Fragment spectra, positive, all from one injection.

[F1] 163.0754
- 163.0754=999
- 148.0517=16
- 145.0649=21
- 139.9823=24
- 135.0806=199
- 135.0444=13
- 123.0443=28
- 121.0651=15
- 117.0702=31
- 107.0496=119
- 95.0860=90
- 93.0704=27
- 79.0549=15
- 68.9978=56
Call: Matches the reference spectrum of Isosafrole. Formula C10H10O2, ion [M+H]+, structure O1COc2ccc(C=CC)cc21. Class: Organoheterocyclic compounds / Benzodioxoles. RT 1.0 min.
Peak formulas, by exact mass: 68.9978 = C3HO2+; 93.0704 = C7H9+; 107.0496 = C7H7O+; 117.0702 = C9H9+; 121.0651 = C8H9O+; 123.0443 = C7H7O2+; 135.0806 = C9H11O+; 145.0649 = C10H9O+; 163.0754 = C10H11O2+ precursor

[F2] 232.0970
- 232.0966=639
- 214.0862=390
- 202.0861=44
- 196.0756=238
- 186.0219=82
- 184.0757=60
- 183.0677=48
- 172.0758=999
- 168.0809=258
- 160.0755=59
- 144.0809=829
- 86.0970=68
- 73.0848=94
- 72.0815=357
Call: Ion formula C13H14NO3+; adduct and structure open. (p = 0.99). RT 1.0 min.
Peak formulas, by exact mass: 144.0809 = C10H10N+; 160.0755 = C10H10NO+; 168.0809 = C12H10N+; 172.0758 = C11H10NO+; 184.0757 = C12H10NO+; 196.0756 = C13H10NO+; 202.0861 = C12H12NO2+; 214.0862 = C13H12NO2+; 232.0966 = C13H14NO3+ precursor

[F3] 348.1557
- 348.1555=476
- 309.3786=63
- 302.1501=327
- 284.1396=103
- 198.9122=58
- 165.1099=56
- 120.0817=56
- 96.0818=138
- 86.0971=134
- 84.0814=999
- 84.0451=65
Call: Best ion formula, uncertain: C17H22N3O5+. This ion alone may not settle the call. (p = 0.59). RT 1.0 min.
Peak formulas, by exact mass: 84.0451 = C4H6NO+; 84.0814 = C5H10N+; 86.0971 = C5H12N+; 96.0818 = C6H10N+; 120.0817 = C8H10N+; 284.1396 = C16H18N3O2+; 302.1501 = C16H20N3O3+; 348.1555 = C17H22N3O5+ precursor

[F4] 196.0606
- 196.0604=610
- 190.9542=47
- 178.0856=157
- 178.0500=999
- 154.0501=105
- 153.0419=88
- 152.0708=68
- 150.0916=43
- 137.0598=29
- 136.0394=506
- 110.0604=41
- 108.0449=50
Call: Ion formula C9H10NO4+; adduct and structure open. (p = 1.00). RT 1.1 min.
Peak formulas, by exact mass: 108.0449 = C6H6NO+; 110.0604 = C6H8NO+; 136.0394 = C7H6NO2+; 152.0708 = C8H10NO2+; 154.0501 = C7H8NO3+; 178.0500 = C9H8NO3+; 196.0604 = C9H10NO4+ precursor

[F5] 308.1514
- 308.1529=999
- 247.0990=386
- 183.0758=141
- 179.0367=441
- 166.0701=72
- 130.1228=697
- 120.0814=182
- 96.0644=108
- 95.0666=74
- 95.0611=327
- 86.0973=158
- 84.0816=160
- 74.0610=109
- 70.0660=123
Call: Cletoquine, CC(CCCNCCO)Nc1ccnc2cc(Cl)ccc12 or a close isomer (C16H22ClN3O, [M+H]+). Class: Quinolines and derivatives. (p = 0.95). RT 1.1 min.
Peak formulas, by exact mass: 70.0660 = C4H8N+; 74.0610 = C3H8NO+; 84.0816 = C5H10N+; 86.0973 = C5H12N+; 95.0611 = C5H7N2+; 120.0814 = C8H10N+; 130.1228 = C7H16NO+; 179.0367 = C9H8ClN2+; 308.1529 = C16H23ClN3O+ precursor
Ranked candidates for C16H22ClN3O [M+H]+: Cletoquine, CC(CCCNCCO)Nc1ccnc2cc(Cl)ccc12 (0.47); something else (0.53)

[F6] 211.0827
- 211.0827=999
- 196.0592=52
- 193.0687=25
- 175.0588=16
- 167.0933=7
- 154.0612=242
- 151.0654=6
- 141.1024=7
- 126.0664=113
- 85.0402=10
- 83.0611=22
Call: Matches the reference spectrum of 1,3,7-trimethyluric acid. Formula C8H10N4O3, ion [M+H]+, structure Cn1c(=O)c2c(nc(O)n2C)n(C)c1=O. A positional isomer or stereoisomer could give the same spectrum. Class: Organoheterocyclic compounds > Imidazopyrimidines. RT 1.1 min.
Peak formulas, by exact mass: 83.0611 = C4H7N2+; 126.0664 = C5H8N3O+; 154.0612 = C6H8N3O2+; 167.0933 = C7H11N4O+; 196.0592 = C7H8N4O3+•; 211.0827 = C8H11N4O3+ precursor

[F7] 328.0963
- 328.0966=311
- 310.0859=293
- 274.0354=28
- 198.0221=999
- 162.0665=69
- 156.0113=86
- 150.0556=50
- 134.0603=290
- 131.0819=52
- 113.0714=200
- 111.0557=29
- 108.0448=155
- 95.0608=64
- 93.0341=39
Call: C13H18N3O5S+; most likely C13H17N3O5S as [M+H]+. No structure assigned. Class: Benzene and substituted derivatives. (p = 0.91). RT 1.1 min.
Peak formulas, by exact mass: 95.0608 = C5H7N2+; 108.0448 = C6H6NO+; 113.0714 = C5H9N2O+; 131.0819 = C5H11N2O2+; 134.0603 = C8H8NO+; 150.0556 = C8H8NO2+; 156.0113 = C6H6NO2S+; 162.0665 = C8H8N3O+; 198.0221 = C8H8NO3S+; 310.0859 = C13H16N3O4S+; 328.0966 = C13H18N3O5S+ precursor
Ranked candidates for C13H17N3O5S [M+H]+: CC(=O)Nc1ccc(S(=O)(=O)NN=C(C)CCC(=O)O)cc1 (0.11); something else (0.89)

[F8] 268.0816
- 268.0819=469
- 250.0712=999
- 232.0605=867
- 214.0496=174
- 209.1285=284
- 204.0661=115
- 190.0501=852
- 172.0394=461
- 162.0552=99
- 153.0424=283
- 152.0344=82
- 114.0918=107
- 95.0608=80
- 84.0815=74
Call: C12H14NO6+; most likely C12H13NO6 as [M+H]+. No structure assigned. (p = 0.85). RT 1.1 min.
Peak formulas, by exact mass: 84.0815 = C5H10N+; 152.0344 = C7H6NO3+; 153.0424 = C7H7NO3+•; 162.0552 = C9H8NO2+; 172.0394 = C10H6NO2+; 190.0501 = C10H8NO3+; 204.0661 = C11H10NO3+; 214.0496 = C12H8NO3+; 232.0605 = C12H10NO4+; 250.0712 = C12H12NO5+; 268.0819 = C12H14NO6+ precursor

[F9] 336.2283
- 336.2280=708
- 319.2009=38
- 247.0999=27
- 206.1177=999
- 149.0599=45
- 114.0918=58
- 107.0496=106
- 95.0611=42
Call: C18H30N3O3+; most likely C18H29N3O3 as [M+H]+. No structure assigned. Class: Phenols. (p = 0.97). RT 1.2 min.
Peak formulas, by exact mass: 95.0611 = C5H7N2+; 107.0496 = C7H7O+; 114.0918 = C6H12NO+; 149.0599 = C9H9O2+; 206.1177 = C12H16NO2+; 336.2280 = C18H30N3O3+ precursor
Ranked candidates for C18H29N3O3 [M+H]+: CC(=O)NCCCCNCCCNC(=O)CCc1ccc(O)cc1 (in silico) (0.22); something else (0.78)

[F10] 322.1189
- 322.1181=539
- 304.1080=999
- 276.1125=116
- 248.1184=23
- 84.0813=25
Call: C18H16N3O3+; most likely C18H15N3O3 as [M+H]+. No structure assigned. (p = 0.87). RT 1.2 min.
Peak formulas, by exact mass: 276.1125 = C17H14N3O+; 304.1080 = C18H14N3O2+; 322.1181 = C18H16N3O3+ precursor
Ranked candidates for C18H15N3O3 [M+H]+: Brevianamide M, O=C1NC(O)c2nc3ccccc3c(=O)n2C1Cc1ccccc1 (0.50); O=C1C2=C(C3=NCCc4c[nH]c1c43)C1(C=CC(=O)C3OC31)CCN2 (in silico) (0.05); something else (0.45)

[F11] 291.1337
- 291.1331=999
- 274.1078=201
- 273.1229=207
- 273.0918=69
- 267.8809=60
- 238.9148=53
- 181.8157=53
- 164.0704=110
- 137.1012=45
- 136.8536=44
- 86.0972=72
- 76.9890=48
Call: Ion formula C15H19N2O4+; adduct and structure open. (p = 0.95). RT 1.2 min.
Peak formulas, by exact mass: 86.0972 = C5H12N+; 164.0704 = C9H10NO2+; 273.1229 = C15H17N2O3+; 274.1078 = C15H16NO4+; 291.1331 = C15H19N2O4+ precursor

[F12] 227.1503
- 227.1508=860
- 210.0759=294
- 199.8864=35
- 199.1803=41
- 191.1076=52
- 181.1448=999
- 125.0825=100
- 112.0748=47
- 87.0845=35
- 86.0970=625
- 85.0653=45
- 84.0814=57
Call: C10H19N4O2+; most likely C10H18N4O2 as [M+H]+. No structure assigned. Class: Carboxylic acids and derivatives. (p = 0.98). RT 1.2 min.
Peak formulas, by exact mass: 84.0814 = C5H10N+; 85.0653 = C5H9O+; 86.0970 = C5H12N+; 125.0825 = C5H9N4+; 181.1448 = C9H17N4+; 227.1508 = C10H19N4O2+ precursor
Ranked candidates for C10H18N4O2 [M+H]+: CC(C)CC(NCc1cn(C)nn1)C(=O)O (0.32); CC(C)CC(NCc1ncnn1C)C(=O)O (0.03); something else (0.65)

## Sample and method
Organism: Homo sapiens
Instrument: Q Exactive
Study design: Pilot study of an anti-inflammatory diet in patients with active rheumatoid arthritis. Plasma and fecal samples were collected from each patient at three time points (T1, T2, T3) during the diet. Food items and blanks were also run.
Clinical group: rheumatoid arthritis
Material: feces
Method: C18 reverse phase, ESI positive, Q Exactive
Treatment: anti-inflammatory diet
Extract: methanol-water (1:1)
Time: visit T3
Title: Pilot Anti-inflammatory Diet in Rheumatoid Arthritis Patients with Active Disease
